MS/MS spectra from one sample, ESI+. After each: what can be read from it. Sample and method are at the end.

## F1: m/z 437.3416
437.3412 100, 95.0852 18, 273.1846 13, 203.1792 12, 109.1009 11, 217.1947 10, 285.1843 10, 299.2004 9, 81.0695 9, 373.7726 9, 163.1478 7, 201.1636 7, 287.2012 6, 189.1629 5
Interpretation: Composition C30H45O2+; not identified further. Likely class: Prenol lipids. Elutes at 7.7 min.
Fragment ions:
81.0695 C6H9+
95.0852 C7H11+
109.1009 C8H13+
163.1478 C12H19+
189.1629 C14H21+
201.1636 C15H21+
203.1792 C15H23+
217.1947 C16H25+
273.1846 C18H25O2+ (loss of C12H20)
285.1843 C19H25O2+ (loss of C11H20)
299.2004 C20H27O2+ (loss of C10H18)
437.3412 C30H45O2+ (precursor)

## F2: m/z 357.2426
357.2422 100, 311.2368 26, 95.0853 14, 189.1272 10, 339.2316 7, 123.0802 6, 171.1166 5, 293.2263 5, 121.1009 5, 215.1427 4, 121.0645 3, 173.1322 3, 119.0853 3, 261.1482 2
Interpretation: C23H33O3+; most likely C23H32O3 as [M+H]+. No structure assigned. Elutes at 7.5 min.
Fragment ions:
95.0853 C7H11+
119.0853 C9H11+
121.0645 C8H9O+
121.1009 C9H13+
123.0802 C8H11O+
171.1166 C13H15+ (loss of C10H18O3)
173.1322 C13H17+ (loss of C10H16O3)
189.1272 C13H17O+ (loss of C10H16O2)
215.1427 C15H19O+ (loss of C8H14O2)
261.1482 C16H21O3+ (loss of C7H12)
293.2263 C22H29+ (loss of CH2O2 + H2O)
311.2368 C22H31O+ (loss of CH2O2)
339.2316 C23H31O2+ (loss of H2O)
357.2422 C23H33O3+ (precursor)

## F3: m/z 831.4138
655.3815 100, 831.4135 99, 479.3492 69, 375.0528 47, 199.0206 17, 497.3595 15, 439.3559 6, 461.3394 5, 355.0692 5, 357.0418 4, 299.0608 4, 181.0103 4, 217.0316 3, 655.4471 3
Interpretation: C42H64NaO15+; most likely C42H64O15 as [M+Na]+. No structure assigned. Elutes at 7.8 min.
Fragment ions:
199.0206 C6H8NaO6+
357.0418 C12H14NaO11+
375.0528 C12H16NaO12+
439.3559 C30H47O2+
479.3492 C30H48NaO3+
497.3595 C30H50NaO4+
655.3815 C36H56NaO9+ (loss of C6H8O6)
831.4135 C42H64NaO15+ (precursor)

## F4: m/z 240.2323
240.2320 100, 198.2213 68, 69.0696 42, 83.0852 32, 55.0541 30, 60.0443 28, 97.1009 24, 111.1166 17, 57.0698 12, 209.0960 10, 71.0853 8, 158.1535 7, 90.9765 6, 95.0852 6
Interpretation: Composition C15H30NO+; not identified further. Elutes at 7.6 min.
Fragment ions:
55.0541 C4H7+ (loss of C11H23NO)
57.0698 C4H9+ (loss of C11H21NO)
60.0443 C2H6NO+ (loss of C13H24)
69.0696 C5H9+ (loss of C10H21NO)
71.0853 C5H11+ (loss of C10H19NO)
83.0852 C6H11+ (loss of C9H19NO)
95.0852 C7H11+ (loss of C8H19NO)
97.1009 C7H13+ (loss of C8H17NO)
111.1166 C8H15+ (loss of C7H15NO)
158.1535 C9H20NO+ (loss of C6H10)
198.2213 C13H28N+ (loss of C2H2O)
240.2320 C15H30NO+ (precursor)

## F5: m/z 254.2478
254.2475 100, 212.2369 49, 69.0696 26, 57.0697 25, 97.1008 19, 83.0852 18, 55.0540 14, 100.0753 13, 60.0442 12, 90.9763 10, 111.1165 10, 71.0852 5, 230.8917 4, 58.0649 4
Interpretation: C16H32NO+; most likely C16H31NO as [M+H]+. No structure assigned. Elutes at 7.6 min.
Fragment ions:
55.0540 C4H7+ (loss of C12H25NO)
57.0697 C4H9+ (loss of C12H23NO)
58.0649 C3H8N+ (loss of C13H24O)
60.0442 C2H6NO+ (loss of C14H26)
69.0696 C5H9+ (loss of C11H23NO)
71.0852 C5H11+ (loss of C11H21NO)
83.0852 C6H11+ (loss of C10H21NO)
97.1008 C7H13+ (loss of C9H19NO)
100.0753 C5H10NO+ (loss of C11H22)
111.1165 C8H15+ (loss of C8H17NO)
212.2369 C14H30N+ (loss of C2H2O)
254.2475 C16H32NO+ (precursor)

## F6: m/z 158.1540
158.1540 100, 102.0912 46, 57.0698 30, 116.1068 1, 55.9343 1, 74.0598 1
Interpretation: C9H20NO+; most likely C9H19NO as [M+H]+. No structure assigned. Elutes at 7.9 min.
Fragment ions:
57.0698 C4H9+ (loss of C5H11NO)
102.0912 C5H12NO+ (loss of C4H8)
158.1540 C9H20NO+ (precursor)

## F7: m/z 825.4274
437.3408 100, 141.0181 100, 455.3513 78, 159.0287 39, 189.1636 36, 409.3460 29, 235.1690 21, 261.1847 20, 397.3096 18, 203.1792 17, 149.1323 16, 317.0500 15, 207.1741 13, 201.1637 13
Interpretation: C42H65O16+; most likely C42H64O16 as [M+H]+. No structure assigned. Likely class: Prenol lipids. Elutes at 8.2 min.
Fragment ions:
141.0181 C6H5O4+
149.1323 C11H17+
159.0287 C6H7O5+
189.1636 C14H21+
201.1637 C15H21+
203.1792 C15H23+
207.1741 C14H23O+
235.1690 C15H23O2+
261.1847 C17H25O2+
317.0500 C12H13O10+
397.3096 C27H41O2+
409.3460 C29H45O+
437.3408 C30H45O2+
455.3513 C30H47O3+

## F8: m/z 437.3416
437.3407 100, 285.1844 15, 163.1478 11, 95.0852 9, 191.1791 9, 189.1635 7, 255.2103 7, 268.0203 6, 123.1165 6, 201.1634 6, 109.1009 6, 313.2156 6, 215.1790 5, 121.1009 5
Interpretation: Composition C30H45O2+; not identified further. Elutes at 8.3 min.
Fragment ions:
95.0852 C7H11+
109.1009 C8H13+
121.1009 C9H13+
123.1165 C9H15+
163.1478 C12H19+
189.1635 C14H21+
191.1791 C14H23+
201.1634 C15H21+
215.1790 C16H23+
255.2103 C19H27+ (loss of C11H18O2)
285.1844 C19H25O2+ (loss of C11H20)
313.2156 C21H29O2+ (loss of C9H16)
437.3407 C30H45O2+ (precursor)

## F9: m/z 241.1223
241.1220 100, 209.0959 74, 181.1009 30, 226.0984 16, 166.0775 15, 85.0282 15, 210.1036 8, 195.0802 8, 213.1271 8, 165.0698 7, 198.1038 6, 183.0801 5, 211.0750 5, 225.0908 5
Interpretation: Composition C16H17O2+; not identified further. Elutes at 7.7 min.
Fragment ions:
85.0282 C4H5O2+ (loss of C12H12)
165.0698 C13H9+ (loss of C3H8O2)
166.0775 C13H10+•
181.1009 C14H13+ (loss of C2H4O2)
183.0801 C13H11O+ (loss of C3H6O)
195.0802 C14H11O+ (loss of C2H6O)
209.0959 C15H13O+ (loss of CH4O)
210.1036 C15H14O+•
211.0750 C14H11O2+ (loss of C2H6)
213.1271 C15H17O+ (loss of CO)
225.0908 C15H13O2+ (loss of CH4)
226.0984 C15H14O2+•
241.1220 C16H17O2+ (precursor)

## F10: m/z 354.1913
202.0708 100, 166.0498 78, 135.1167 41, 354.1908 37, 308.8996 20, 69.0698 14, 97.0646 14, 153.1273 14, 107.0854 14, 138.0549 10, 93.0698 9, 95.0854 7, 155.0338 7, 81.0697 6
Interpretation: Composition C18H28NO6+; not identified further. Elutes at 8.3 min.
Fragment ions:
69.0698 C5H9+
81.0697 C6H9+
93.0698 C7H9+
95.0854 C7H11+
97.0646 C6H9O+
107.0854 C8H11+
135.1167 C10H15+
138.0549 C7H8NO2+
153.1273 C10H17O+
155.0338 C7H7O4+ (loss of C11H21NO2)
166.0498 C8H8NO3+ (loss of C10H20O3)
202.0708 C8H12NO5+ (loss of C10H16O)
354.1908 C18H28NO6+ (precursor)

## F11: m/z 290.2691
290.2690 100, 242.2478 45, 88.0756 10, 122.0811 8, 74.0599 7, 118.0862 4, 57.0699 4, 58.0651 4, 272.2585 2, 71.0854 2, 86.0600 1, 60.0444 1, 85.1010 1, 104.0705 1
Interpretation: C16H36NO3+; most likely C16H35NO3 as [M+H]+. No structure assigned. Elutes at 7.4 min.
Fragment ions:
57.0699 C4H9+
58.0651 C3H8N+
71.0854 C5H11+
74.0599 C3H8NO+
88.0756 C4H10NO+
118.0862 C5H12NO2+ (loss of C11H24O)
122.0811 C4H12NO3+ (loss of C12H24)
242.2478 C15H32NO+ (loss of CH4O2)
272.2585 C16H34NO2+ (loss of H2O)
290.2690 C16H36NO3+ (precursor)
Candidates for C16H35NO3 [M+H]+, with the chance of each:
N,N-bis(2-hydroxyethyl)dodecan-1-amine oxide, CCCCCCCCCCCC[N+]([O-])(CCO)CCO 0.49
none of these 0.51

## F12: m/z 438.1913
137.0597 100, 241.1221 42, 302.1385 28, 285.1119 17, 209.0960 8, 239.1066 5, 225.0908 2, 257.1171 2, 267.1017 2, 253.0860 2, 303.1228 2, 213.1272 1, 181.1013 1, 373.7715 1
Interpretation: Ion formula probably C25H28NO6+. Elutes at 7.7 min.
Fragment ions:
137.0597 C8H9O2+
209.0960 C15H13O+
239.1066 C16H15O2+ (loss of C9H13NO4)
241.1221 C16H17O2+ (loss of C9H11NO4)
285.1119 C17H17O4+ (loss of C8H11NO2)
302.1385 C17H20NO4+ (loss of C8H8O2)

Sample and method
MS platform: Orbitrap Fusion Lumos
Study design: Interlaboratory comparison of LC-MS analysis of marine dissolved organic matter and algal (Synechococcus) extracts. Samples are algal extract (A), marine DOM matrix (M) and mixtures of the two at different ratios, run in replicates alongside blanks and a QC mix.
Run type: pooled QC
Method: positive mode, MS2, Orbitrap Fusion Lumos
Data set: DOM LCMS-Interlab Study 2021 Lab5, version 2
MassIVE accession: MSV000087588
